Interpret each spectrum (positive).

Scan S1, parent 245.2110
81.070 : 49 C6H9+ (loss of C8H20O3) | 83.086 : 23 | 84.081 : 11 | 85.101 : 592 C6H13+ (loss of C8H16O3) | 90.110 : 11 | 91.054 : 11 | 95.085 : 133 C7H11+ (loss of C7H18O3) | 97.101 : 41 C7H13+ (loss of C7H16O3) | 109.101 : 63 C8H13+ (loss of C6H16O3) | 113.096 : 856 C7H13O+ (loss of C7H16O2) | 123.117 : 12 | 125.096 : 24 | 143.085 : 17 | 169.186 : 10 | 171.080 : 39 | 183.174 : 999 C12H23O+ (loss of C2H6O2) | 187.113 : 12 | 189.112 : 19 | 224.097 : 11 | 227.144 : 13
Likely formula C14H28O3 ([M+H]+, ion C14H29O3+). It comes off at 626 s.

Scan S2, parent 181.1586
79.054 : 106 C6H7+ (loss of C6H14O) | 81.070 : 420 C6H9+ (loss of C6H12O) | 83.086 : 418 C6H11+ (loss of C6H10O) | 85.065 : 97 C5H9O+ (loss of C7H12) | 93.070 : 236 C7H9+ (loss of C5H12O) | 95.085 : 320 C7H11+ (loss of C5H10O) | 97.065 : 145 C6H9O+ (loss of C6H12) | 97.101 : 324 C7H13+ (loss of C5H8O) | 107.086 : 467 C8H11+ (loss of C4H10O) | 109.101 : 179 C8H13+ (loss of C4H8O) | 111.081 : 146 C7H11O+ (loss of C5H10) | 111.968 : 53 | 116.972 : 333 | 121.065 : 53 | 121.101 : 390 C9H13+ (loss of C3H8O) | 123.080 : 67 C8H11O+ (loss of C4H10) | 123.117 : 111 C9H15+ (loss of C3H6O) | 125.096 : 98 C8H13O+ (loss of C4H8) | 135.117 : 129 C10H15+ (loss of C2H6O) | 139.988 : 115 | 163.148 : 999 C12H19+ (loss of H2O) | 181.159 : 759 precursor
Ion formula C12H21O+; adduct and structure open. It comes off at 626 s.

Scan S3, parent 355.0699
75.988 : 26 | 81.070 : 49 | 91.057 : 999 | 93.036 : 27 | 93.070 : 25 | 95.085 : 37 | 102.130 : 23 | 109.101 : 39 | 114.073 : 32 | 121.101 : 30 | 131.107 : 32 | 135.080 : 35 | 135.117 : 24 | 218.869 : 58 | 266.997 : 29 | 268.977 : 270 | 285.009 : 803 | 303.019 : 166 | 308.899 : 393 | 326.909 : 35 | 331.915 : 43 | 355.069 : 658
No confident match or formula. It comes off at 628 s.

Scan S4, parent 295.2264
81.070 : 148 C6H9+ | 93.070 : 75 C7H9+ | 95.086 : 151 C7H11+ | 97.028 : 58 C5H5O2+ (loss of C13H26O) | 97.065 : 55 C6H9O+ (loss of C12H22O2) | 99.080 : 84 C6H11O+ (loss of C12H20O2) | 105.070 : 63 C8H9+ (loss of C10H22O3) | 107.085 : 116 C8H11+ (loss of C10H20O3) | 109.101 : 170 C8H13+ (loss of C10H18O3) | 121.101 : 104 C9H13+ (loss of C9H18O3) | 123.117 : 65 C9H15+ (loss of C9H16O3) | 133.065 : 999 C9H9O+ (loss of C9H22O2) | 133.101 : 86 C10H13+ (loss of C8H18O3) | 135.117 : 72 C10H15+ (loss of C8H16O3) | 147.117 : 70 C11H15+ (loss of C7H16O3) | 149.023 : 552 | 151.112 : 81 C10H15O+ (loss of C8H16O2) | 161.132 : 60 C12H17+ (loss of C6H14O3) | 163.112 : 63 C11H15O+ (loss of C7H16O2) | 259.205 : 74 C18H27O+ (loss of 2 H2O) | 277.215 : 175 C18H29O2+ (loss of H2O) | 295.225 : 78 precursor
Ion formula C18H31O3+; adduct and structure open. It comes off at 628 s.

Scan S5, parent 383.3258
84.081 : 475 C5H10N+ | 119.086 : 11 | 127.086 : 10 | 128.071 : 14 | 130.086 : 251 C6H12NO2+ | 212.237 : 69 C14H30N+ (loss of C8H13NO3) | 220.061 : 11 | 226.253 : 36 | 268.026 : 12 | 278.284 : 276 C19H36N+ (loss of C3H7NO3) | 280.299 : 56 C19H38N+ (loss of C3H5NO3) | 295.309 : 20 | 296.294 : 92 C19H38NO+ (loss of C3H5NO2) | 324.289 : 65 C20H38NO2+ (loss of C2H5NO) | 337.321 : 259 C21H41N2O+ (loss of CH2O2) | 341.316 : 999 C20H41N2O2+ (loss of C2H2O) | 383.327 : 328 precursor
Likely formula C22H42N2O3 ([M+H]+, ion C22H43N2O3+). Class: Carboxylic acids and derivatives. It comes off at 629 s.
Chance of each structure for C22H42N2O3 [M+H]+: CCCCC=CCCCCCCCCNCCCCC(NC(C)=O)C(=O)O (in silico) 15%; other 85%

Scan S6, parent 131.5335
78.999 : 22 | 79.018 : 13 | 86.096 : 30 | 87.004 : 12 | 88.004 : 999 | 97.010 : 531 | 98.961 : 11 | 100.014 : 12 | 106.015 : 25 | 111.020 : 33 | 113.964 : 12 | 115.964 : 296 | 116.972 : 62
Unknown. It comes off at 634 s.

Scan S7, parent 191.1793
79.054 : 64 C6H7+ (loss of C8H16) | 83.086 : 182 C6H11+ (loss of C8H12) | 91.054 : 136 C7H7+ (loss of C7H16) | 93.070 : 223 C7H9+ (loss of C7H14) | 95.049 : 21 | 95.086 : 41 C7H11+ (loss of C7H12) | 97.101 : 18 | 105.070 : 104 C8H9+ (loss of C6H14) | 107.085 : 486 C8H11+ (loss of C6H12) | 109.065 : 24 | 109.101 : 49 C8H13+ (loss of C6H10) | 117.070 : 19 | 119.085 : 285 C9H11+ (loss of C5H12) | 120.093 : 50 | 121.101 : 333 C9H13+ (loss of C5H10) | 123.117 : 20 | 133.101 : 80 C10H13+ (loss of C4H10) | 135.117 : 999 C10H15+ (loss of C4H8) | 137.096 : 41 | 148.125 : 24 | 149.133 : 116 C11H17+ (loss of C3H6) | 191.179 : 200 precursor
Ion formula C14H23+; adduct and structure open. May be an in-source fragment. It comes off at 634 s.

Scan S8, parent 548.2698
83.049 : 867 C5H7O+ | 87.044 : 104 C4H7O2+ | 101.060 : 82 C5H9O2+ | 141.164 : 17 | 155.070 : 999 C8H11O3+ | 169.086 : 310 C9H13O3+ | 173.081 : 57 C8H13O4+ | 187.097 : 22 | 241.107 : 47 C12H17O5+ | 255.123 : 33 | 259.117 : 33 | 273.133 : 19 | 289.179 : 13 | 447.346 : 21
Likely formula C25H38O12 ([M+NH4]+, ion C25H42NO12+). It comes off at 636 s.

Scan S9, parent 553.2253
109.026 : 14 | 195.063 : 264 C8H12NaO4+ | 209.078 : 186 C9H14NaO4+ | 281.099 : 333 C12H18NaO6+ | 295.114 : 492 C13H20NaO6+ | 367.136 : 79 C16H24NaO8+ (loss of C9H14O4) | 381.152 : 364 C17H26NaO8+ (loss of C8H12O4) | 467.189 : 260 C21H32NaO10+ (loss of C4H6O2) | 553.225 : 999 precursor
Likely formula C25H38O12 ([M+Na]+, ion C25H38NaO12+). It comes off at 637 s.
Chance of each structure for C25H38O12 [M+Na]+: CC1CCC(=O)OC(C)CC(=O)OC(C)CC(=O)OC(C)CC(=O)OC(C)CC(=O)OC(C)CC(=O)O1 (in silico) 12%; CCC1CC(=O)OC(C)CC(=O)OC(C)CC(=O)OC(C)CC(=O)OC(C)CC(=O)OC(C)CC(=O)O1 (in silico) 7%; other 81%

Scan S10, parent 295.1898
81.070 : 61 C6H9+ | 83.086 : 111 C6H11+ | 85.028 : 705 C4H5O2+ | 95.085 : 71 C7H11+ | 101.023 : 325 C4H5O3+ (loss of C13H22O) | 119.085 : 60 C9H11+ (loss of C8H16O4) | 121.101 : 101 C9H13+ (loss of C8H14O4) | 133.101 : 127 C10H13+ (loss of C7H14O4) | 135.117 : 55 C10H15+ (loss of C7H12O4) | 137.060 : 62 C8H9O2+ (loss of C9H18O2) | 139.112 : 249 C9H15O+ (loss of C8H12O3) | 161.096 : 98 C11H13O+ (loss of C6H14O3) | 165.055 : 97 C9H9O3+ (loss of C8H18O) | 175.112 : 317 C12H15O+ (loss of C5H12O3) | 179.107 : 85 C11H15O2+ (loss of C6H12O2) | 193.122 : 272 C12H17O2+ (loss of C5H10O2) | 203.106 : 131 | 221.117 : 999 C13H17O3+ (loss of C4H10O) | 239.128 : 224 C13H19O4+ (loss of C4H8) | 249.185 : 53 C16H25O2+ (loss of CH2O2) | 277.216 : 126 | 295.190 : 275 precursor
Likely formula C17H26O4 ([M+H]+, ion C17H27O4+). It comes off at 638 s.

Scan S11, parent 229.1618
77.006 : 43 C2H5OS+ (loss of C11H20) | 79.054 : 5 | 81.070 : 67 C6H9+ (loss of C7H16OS) | 83.086 : 67 C6H11+ (loss of C7H14OS) | 91.021 : 45 C3H7OS+ (loss of C10H18) | 93.070 : 9 C7H9+ (loss of C6H16OS) | 95.086 : 104 C7H11+ (loss of C6H14OS) | 97.101 : 76 C7H13+ (loss of C6H12OS) | 105.037 : 33 C4H9OS+ (loss of C9H16) | 107.086 : 11 C8H11+ (loss of C5H14OS) | 109.101 : 131 C8H13+ (loss of C5H12OS) | 111.117 : 24 C8H15+ (loss of C5H10OS) | 119.053 : 15 C5H11OS+ (loss of C8H14) | 121.101 : 17 C9H13+ (loss of C4H12OS) | 123.117 : 106 C9H15+ (loss of C4H10OS) | 133.068 : 5 C6H13OS+ (loss of C7H12) | 137.132 : 16 C10H17+ (loss of C3H8OS) | 145.068 : 8 C7H13OS+ (loss of C6H12) | 179.179 : 48 C13H23+ (loss of H2OS) | 229.162 : 999 precursor
Likely formula C13H24OS ([M+H]+, ion C13H25OS+). It comes off at 639 s.

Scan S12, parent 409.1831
95.085 : 15 | 97.065 : 13 | 119.085 : 9 | 123.041 : 10 | 125.096 : 13 | 195.063 : 55 C8H12NaO4+ | 209.078 : 386 C9H14NaO4+ | 223.094 : 224 C10H16NaO4+ (loss of C9H14O4) | 224.127 : 42 | 237.109 : 45 C11H18NaO4+ (loss of C8H12O4) | 244.744 : 8 | 283.962 : 10 | 293.312 : 10 | 295.083 : 9 | 295.115 : 209 C13H20NaO6+ (loss of C6H10O2) | 309.098 : 15 | 309.130 : 419 C14H22NaO6+ (loss of C5H8O2) | 309.166 : 17 C15H26NaO5+ (loss of C4H4O3) | 323.146 : 229 C15H24NaO6+ (loss of C4H6O2) | 328.231 : 10 | 364.158 : 80 | 409.182 : 999 precursor
Likely formula C19H30O8 ([M+Na]+, ion C19H30NaO8+). It comes off at 639 s.

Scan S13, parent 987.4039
195.063 : 606 C8H12NaO4+ | 213.074 : 104 C8H14NaO5+ | 281.099 : 999 C12H18NaO6+ | 299.110 : 109 C12H20NaO7+ | 367.137 : 546 C16H24NaO8+ | 385.147 : 91 C16H26NaO9+ | 453.173 : 256 C20H30NaO10+ | 471.184 : 79 | 539.210 : 144 | 557.221 : 69 | 625.247 : 113 | 643.256 : 50 C28H44NaO15+ | 711.283 : 62 | 729.301 : 37 | 797.319 : 40 | 815.328 : 22 | 883.358 : 30 | 901.371 : 23 | 987.405 : 682 precursor
Likely formula C44H68O23 ([M+Na]+, ion C44H68NaO23+). Class: Carboxylic acids and derivatives. It comes off at 643 s.
Chance of each structure for C44H68O23 [M+Na]+: CC(O)CC(=O)OC(C)CC(=O)OC(C)CC(=O)OC(C)CC(=O)OC(C)CC(=O)OC(C)CC(=O)OC(C)CC(=O)OC(C)CC(=O)OC(C)CC(=O)OC(C)CC(=O)OC(C)CC(=O)O (in silico) 22%; other 78%

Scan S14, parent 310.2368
79.054 : 85 C6H7+ | 81.070 : 160 C6H9+ | 85.101 : 215 C6H13+ | 93.070 : 162 C7H9+ | 95.085 : 178 C7H11+ | 107.085 : 143 C8H11+ | 109.101 : 73 C8H13+ | 113.096 : 219 C7H13O+ (loss of C11H19NO2) | 119.085 : 114 C9H11+ (loss of C9H21NO3) | 121.101 : 194 C9H13+ (loss of C9H19NO3) | 131.085 : 77 C10H11+ (loss of C8H21NO3) | 135.117 : 202 C10H15+ (loss of C8H17NO3) | 145.101 : 79 C11H13+ (loss of C7H19NO3) | 159.117 : 80 C12H15+ (loss of C6H17NO3) | 177.127 : 78 C12H17O+ (loss of C6H15NO2) | 219.211 : 78 C16H27+ (loss of C2H5NO3) | 229.195 : 106 C17H25+ (loss of CH7NO3) | 247.205 : 138 C17H27O+ (loss of CH5NO2) | 275.200 : 238 C18H27O2+ (loss of H2O + NH3) | 292.226 : 999 C18H30NO2+ (loss of H2O) | 293.211 : 603 C18H29O3+ (loss of NH3) | 310.235 : 116 precursor
Ion formula C18H32NO3+; adduct and structure open. It comes off at 645 s.

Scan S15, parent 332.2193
81.070 : 24 | 83.049 : 85 C5H7O+ | 83.086 : 54 C6H11+ | 87.044 : 21 | 93.070 : 27 | 95.085 : 54 C7H11+ | 97.065 : 265 C6H9O+ | 101.060 : 32 C5H9O2+ | 105.034 : 86 C7H5O+ | 107.086 : 59 C8H11+ | 109.101 : 39 C8H13+ | 115.075 : 104 C6H11O2+ | 121.101 : 61 C9H13+ | 135.117 : 267 C10H15+ (loss of C8H16NNaO3) | 149.060 : 785 C9H9O2+ (loss of C9H22NNaO) | 149.132 : 30 | 153.127 : 21 | 183.101 : 28 | 191.179 : 75 C14H23+ (loss of C4H8NNaO3) | 209.190 : 24 | 279.231 : 22 | 332.219 : 999 precursor
Ion formula C18H31NNaO3+; adduct and structure open. Another ion of the same compound would help confirm this. It comes off at 645 s.

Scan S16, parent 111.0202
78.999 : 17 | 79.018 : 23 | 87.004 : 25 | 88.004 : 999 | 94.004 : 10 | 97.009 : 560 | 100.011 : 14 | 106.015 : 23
Not annotated. It comes off at 646 s.

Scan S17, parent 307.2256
95.085 : 400 C7H11+ | 105.070 : 98 C8H9+ | 107.085 : 136 C8H11+ | 109.101 : 172 C8H13+ (loss of C11H18O3) | 113.096 : 210 C7H13O+ (loss of C12H18O2) | 119.085 : 91 C9H11+ (loss of C10H20O3) | 121.101 : 113 C9H13+ (loss of C10H18O3) | 133.101 : 204 C10H13+ (loss of C9H18O3) | 137.060 : 127 C8H9O2+ (loss of C11H22O) | 145.101 : 139 C11H13+ (loss of C8H18O3) | 147.117 : 180 C11H15+ (loss of C8H16O3) | 159.117 : 95 C12H15+ (loss of C7H16O3) | 165.127 : 794 C11H17O+ (loss of C8H14O2) | 173.133 : 115 C13H17+ (loss of C6H14O3) | 193.122 : 999 C12H17O2+ (loss of C7H14O) | 197.132 : 211 | 211.148 : 103 C16H19+ (loss of C3H12O3) | 229.195 : 489 C17H25+ (loss of C2H6O3) | 247.205 : 147 C17H27O+ (loss of C2H4O2) | 253.195 : 174 C19H25+ (loss of 3 H2O) | 271.205 : 603 C19H27O+ (loss of 2 H2O) | 289.216 : 171 C19H29O2+ (loss of H2O)
Ion formula C19H31O3+; adduct and structure open. It comes off at 648 s.

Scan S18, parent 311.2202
81.070 : 184 C6H9+ | 93.070 : 314 C7H9+ | 95.049 : 190 C6H7O+ | 95.086 : 678 C7H11+ | 99.081 : 280 C6H11O+ | 107.086 : 185 C8H11+ | 109.101 : 383 C8H13+ | 111.044 : 148 C6H7O2+ | 119.086 : 199 C9H11+ (loss of C9H20O4) | 121.101 : 178 C9H13+ (loss of C9H18O4) | 123.080 : 199 C8H11O+ (loss of C10H20O3) | 131.086 : 171 C10H11+ (loss of C8H20O4) | 133.101 : 229 C10H13+ (loss of C8H18O4) | 137.096 : 265 C9H13O+ (loss of C9H18O3) | 149.023 : 159 | 149.096 : 142 C10H13O+ (loss of C8H18O3) | 150.027 : 216 | 151.112 : 185 C10H15O+ (loss of C8H16O3) | 155.107 : 582 C9H15O2+ (loss of C9H16O2) | 275.200 : 408 C18H27O2+ (loss of 2 H2O) | 293.211 : 999 C18H29O3+ (loss of H2O) | 311.219 : 165 precursor
Ion formula C18H31O4+; adduct and structure open. It comes off at 650 s.

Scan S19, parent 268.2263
79.054 : 341 C6H7+ (loss of C10H23NO2) | 81.070 : 996 C6H9+ (loss of C10H21NO2) | 83.086 : 241 C6H11+ (loss of C10H19NO2) | 93.070 : 660 C7H9+ (loss of C9H21NO2) | 95.085 : 849 C7H11+ (loss of C9H19NO2) | 97.101 : 161 C7H13+ (loss of C9H17NO2) | 107.085 : 478 C8H11+ (loss of C8H19NO2) | 109.101 : 660 C8H13+ (loss of C8H17NO2) | 121.101 : 901 C9H13+ (loss of C7H17NO2) | 123.117 : 632 C9H15+ (loss of C7H15NO2) | 135.080 : 240 C9H11O+ (loss of C7H19NO) | 135.117 : 999 C10H15+ (loss of C6H15NO2) | 137.132 : 248 C10H17+ (loss of C6H13NO2) | 139.112 : 539 C9H15O+ (loss of C7H15NO) | 149.132 : 531 C11H17+ (loss of C5H13NO2) | 169.052 : 197 | 205.195 : 735 C15H25+ (loss of CH5NO2) | 215.180 : 399 C16H23+ (loss of 2 H2O + NH3) | 233.190 : 731 C16H25O+ (loss of H2O + NH3) | 250.215 : 222 C16H28NO+ (loss of H2O) | 251.200 : 991 C16H27O2+ (loss of NH3) | 268.227 : 301 precursor
Ion formula C16H30NO2+; adduct and structure open. It comes off at 651 s.

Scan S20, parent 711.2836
89.060 : 29 | 109.026 : 14 | 133.086 : 17 | 177.112 : 8 | 195.063 : 433 C8H12NaO4+ | 281.099 : 773 C12H18NaO6+ | 367.136 : 503 C16H24NaO8+ | 453.173 : 304 C20H30NaO10+ | 539.210 : 180 | 625.246 : 152 | 711.284 : 999 precursor
Ion formula C32H48NaO16+; adduct and structure open. It comes off at 652 s.

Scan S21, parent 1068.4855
87.044 : 94 C4H7O2+ | 155.070 : 999 C8H11O3+ | 173.081 : 81 C8H13O4+ | 191.091 : 18 | 241.107 : 173 C12H17O5+ | 259.117 : 115 C12H19O6+ | 277.127 : 14 | 327.143 : 47 C16H23O7+ | 345.154 : 94 C16H25O8+ | 363.165 : 14 | 431.191 : 35 | 447.347 : 16
Likely formula C48H74O25 ([M+NH4]+, ion C48H78NO25+). Class: Carboxylic acids and derivatives. It comes off at 653 s.
Chance of each structure for C48H74O25 [M+NH4]+: CC(O)CC(=O)OC(C)CC(=O)OC(C)CC(=O)OC(C)CC(=O)OC(C)CC(=O)OC(C)CC(=O)OC(C)CC(=O)OC(C)CC(=O)OC(C)CC(=O)OC(C)CC(=O)OC(C)CC(=O)OC(C)CC(=O)O (in silico) 21%; other 79%

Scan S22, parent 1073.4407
109.026 : 17 | 195.063 : 592 C8H12NaO4+ | 213.073 : 87 C8H14NaO5+ | 281.099 : 999 C12H18NaO6+ | 299.110 : 110 C12H20NaO7+ | 367.136 : 499 C16H24NaO8+ | 385.147 : 78 C16H26NaO9+ | 453.173 : 247 C20H30NaO10+ | 471.184 : 58 | 539.210 : 139 | 557.222 : 46 | 625.248 : 88 | 643.257 : 36 | 711.285 : 61 | 729.297 : 21 | 797.320 : 38 | 815.318 : 20 | 883.356 : 18 | 901.365 : 14 | 969.393 : 15 | 987.403 : 13 | 1073.441 : 436 precursor
Likely formula C48H74O25 ([M+Na]+, ion C48H74NaO25+). Class: Carboxylic acids and derivatives. It comes off at 653 s.
Chance of each structure for C48H74O25 [M+Na]+: CC(O)CC(=O)OC(C)CC(=O)OC(C)CC(=O)OC(C)CC(=O)OC(C)CC(=O)OC(C)CC(=O)OC(C)CC(=O)OC(C)CC(=O)OC(C)CC(=O)OC(C)CC(=O)OC(C)CC(=O)OC(C)CC(=O)O (in silico) 22%; other 78%

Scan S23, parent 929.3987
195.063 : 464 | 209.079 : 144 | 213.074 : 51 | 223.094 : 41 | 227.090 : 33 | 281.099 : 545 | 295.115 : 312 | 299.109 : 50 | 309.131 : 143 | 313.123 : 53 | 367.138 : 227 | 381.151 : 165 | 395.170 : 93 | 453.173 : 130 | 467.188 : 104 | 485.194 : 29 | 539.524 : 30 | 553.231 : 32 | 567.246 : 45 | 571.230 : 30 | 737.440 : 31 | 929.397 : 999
No annotation. It comes off at 655 s.

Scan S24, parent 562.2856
83.049 : 999 C5H7O+ | 87.044 : 67 C4H7O2+ | 97.065 : 273 C6H9O+ | 101.060 : 52 C5H9O2+ | 155.070 : 561 C8H11O3+ | 169.086 : 218 C9H13O3+ | 173.081 : 55 C8H13O4+ | 183.101 : 112 C10H15O3+ | 241.107 : 22 | 255.123 : 30 | 259.117 : 33 | 447.347 : 19
Likely formula C26H40O12 ([M+NH4]+, ion C26H44NO12+). It comes off at 656 s.

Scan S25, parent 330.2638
81.070 : 69 C6H9+ | 83.086 : 13 | 93.070 : 42 C7H9+ | 95.049 : 43 C6H7O+ | 95.086 : 50 C7H11+ | 97.064 : 12 | 97.101 : 13 | 99.080 : 33 | 105.070 : 13 | 107.086 : 46 C8H11+ | 109.065 : 37 | 109.101 : 33 | 119.085 : 12 | 121.101 : 46 C9H13+ | 123.080 : 21 | 133.101 : 30 | 135.117 : 28 | 137.096 : 11 | 267.195 : 11 | 267.231 : 12 | 277.216 : 518 C18H29O2+ (loss of 2 H2O + NH3) | 295.226 : 999 C18H31O3+ (loss of H2O + NH3)
Ion formula C18H36NO4+; adduct and structure open. It comes off at 661 s.
